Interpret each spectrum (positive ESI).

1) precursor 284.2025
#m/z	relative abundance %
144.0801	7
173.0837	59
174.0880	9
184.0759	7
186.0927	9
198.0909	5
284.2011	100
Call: Likely formula C19H25NO ([M+H]+, ion C19H26NO+). Likely class: Quinolines and derivatives. Estimated probability 0.98. Retention 22.1 min.
Possible structures for C19H25NO [M+H]+ (probability): 3-methyl-2-[(E)-non-2-enyl]-1H-quinolin-4-one, CCCCCCC=CCc1[nH]c2ccccc2c(=O)c1C, p=0.30 | 2-methyl-3-[(Z)-non-2-enyl]-1H-quinolin-4-one, CCCCCCC=CCc1c(C)[nH]c2ccccc2c1=O, p=0.06 | other, p=0.64
Peak formulas, by exact mass: 284.2011 C19H26NO+ (precursor) | 198.0909 C13H12NO+ loss of C6H14 | 186.0927 C12H12NO+ loss of C7H14 | 184.0759 C12H10NO+ loss of C7H16 | 173.0837 C11H11NO+•

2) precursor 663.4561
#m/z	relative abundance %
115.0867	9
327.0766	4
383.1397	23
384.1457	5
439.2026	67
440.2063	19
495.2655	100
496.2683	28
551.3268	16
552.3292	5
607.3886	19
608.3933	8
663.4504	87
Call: C42H63O4P, seen as [M+H]+. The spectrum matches Tris(2,4-di-tert-butylphenyl)phosphate, CC(C)(C)c1ccc(OP(=O)(Oc2ccc(C(C)(C)C)cc2C(C)(C)C)Oc2ccc(C(C)(C)C)cc2C(C)(C)C)c(C(C)(C)C)c1 (MSI level 2). (Organic acids and derivatives / Organic phosphoric acids and derivatives). Retention 22.4 min.
Peak formulas, by exact mass: 663.4504 C42H64O4P+ (precursor) | 495.2655 C30H40O4P+ loss of C12H24 | 439.2026 C26H32O4P+

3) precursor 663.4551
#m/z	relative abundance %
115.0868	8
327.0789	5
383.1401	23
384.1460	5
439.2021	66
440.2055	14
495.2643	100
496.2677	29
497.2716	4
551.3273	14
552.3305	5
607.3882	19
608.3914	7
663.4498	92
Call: Not annotated. Retention 22.4 min.

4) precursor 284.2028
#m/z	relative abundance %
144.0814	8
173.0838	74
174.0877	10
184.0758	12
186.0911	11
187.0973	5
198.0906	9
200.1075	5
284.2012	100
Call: Likely formula C19H25NO ([M+H]+, ion C19H26NO+). Likely class: Quinolines and derivatives. Estimated probability 0.98. Retention 21.8 min.
Possible structures for C19H25NO [M+H]+ (probability): 3-methyl-2-[(E)-non-2-enyl]-1H-quinolin-4-one, CCCCCCC=CCc1[nH]c2ccccc2c(=O)c1C, p=0.30 | 2-methyl-3-[(Z)-non-2-enyl]-1H-quinolin-4-one, CCCCCCC=CCc1c(C)[nH]c2ccccc2c1=O, p=0.06 | other, p=0.64
Peak formulas, by exact mass: 284.2012 C19H26NO+ (precursor) | 200.1075 C13H14NO+ loss of C6H12 | 186.0911 C12H12NO+ loss of C7H14 | 184.0758 C12H10NO+ loss of C7H16 | 173.0838 C11H11NO+• | 144.0814 C10H10N+ loss of C9H16O

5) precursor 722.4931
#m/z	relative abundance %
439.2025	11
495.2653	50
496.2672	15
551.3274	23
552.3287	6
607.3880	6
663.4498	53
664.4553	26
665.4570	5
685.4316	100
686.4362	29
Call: Not annotated. Retention 22.4 min.

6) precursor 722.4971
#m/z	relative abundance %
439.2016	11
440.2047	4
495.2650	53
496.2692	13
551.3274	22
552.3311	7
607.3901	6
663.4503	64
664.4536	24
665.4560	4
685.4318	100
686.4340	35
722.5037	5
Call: No confident match or formula. Retention 22.4 min.

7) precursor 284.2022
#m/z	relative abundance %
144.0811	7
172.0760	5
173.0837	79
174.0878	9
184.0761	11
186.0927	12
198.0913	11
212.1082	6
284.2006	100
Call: Likely formula C19H25NO ([M+H]+, ion C19H26NO+). Likely class: Quinolines and derivatives. Estimated probability 0.98. Retention 22.3 min.
Possible structures for C19H25NO [M+H]+ (probability): 3-methyl-2-[(E)-non-2-enyl]-1H-quinolin-4-one, CCCCCCC=CCc1[nH]c2ccccc2c(=O)c1C, p=0.30 | 2-methyl-3-[(Z)-non-2-enyl]-1H-quinolin-4-one, CCCCCCC=CCc1c(C)[nH]c2ccccc2c1=O, p=0.06 | other, p=0.64
Peak formulas, by exact mass: 284.2006 C19H26NO+ (precursor) | 212.1082 C14H14NO+ loss of C5H12 | 198.0913 C13H12NO+ loss of C6H14 | 186.0927 C12H12NO+ loss of C7H14 | 184.0761 C12H10NO+ loss of C7H16 | 173.0837 C11H11NO+• | 172.0760 C11H10NO+ loss of C8H16 | 144.0811 C10H10N+ loss of C9H16O

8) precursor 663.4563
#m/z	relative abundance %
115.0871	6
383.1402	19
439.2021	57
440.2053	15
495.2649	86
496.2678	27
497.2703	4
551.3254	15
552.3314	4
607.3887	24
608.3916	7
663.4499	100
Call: No annotation. Retention 22.4 min.

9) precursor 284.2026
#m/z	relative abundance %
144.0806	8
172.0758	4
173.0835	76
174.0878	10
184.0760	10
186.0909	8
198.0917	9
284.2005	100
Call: Likely formula C19H25NO ([M+H]+, ion C19H26NO+). Likely class: Quinolines and derivatives. Estimated probability 0.98. Retention 22.0 min.
Possible structures for C19H25NO [M+H]+ (probability): 3-methyl-2-[(E)-non-2-enyl]-1H-quinolin-4-one, CCCCCCC=CCc1[nH]c2ccccc2c(=O)c1C, p=0.30 | 2-methyl-3-[(Z)-non-2-enyl]-1H-quinolin-4-one, CCCCCCC=CCc1c(C)[nH]c2ccccc2c1=O, p=0.06 | other, p=0.64
Peak formulas, by exact mass: 284.2005 C19H26NO+ (precursor) | 198.0917 C13H12NO+ loss of C6H14 | 186.0909 C12H12NO+ loss of C7H14 | 184.0760 C12H10NO+ loss of C7H16 | 173.0835 C11H11NO+• | 172.0758 C11H10NO+ loss of C8H16 | 144.0806 C10H10N+ loss of C9H16O

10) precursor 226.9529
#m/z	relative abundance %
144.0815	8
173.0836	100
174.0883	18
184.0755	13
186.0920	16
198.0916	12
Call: No confident match or formula. Retention 21.8 min.

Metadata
Source: Burkholderia thailandensis
Instrument: impact II
Study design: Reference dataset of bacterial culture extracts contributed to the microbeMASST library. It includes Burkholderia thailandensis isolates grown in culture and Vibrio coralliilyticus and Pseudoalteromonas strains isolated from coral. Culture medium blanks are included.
Material: bacterial culture extract
Extract: ethyl acetate (100%)
Keywords: microbeMAAST, Burkholderia, Virbrio
Repository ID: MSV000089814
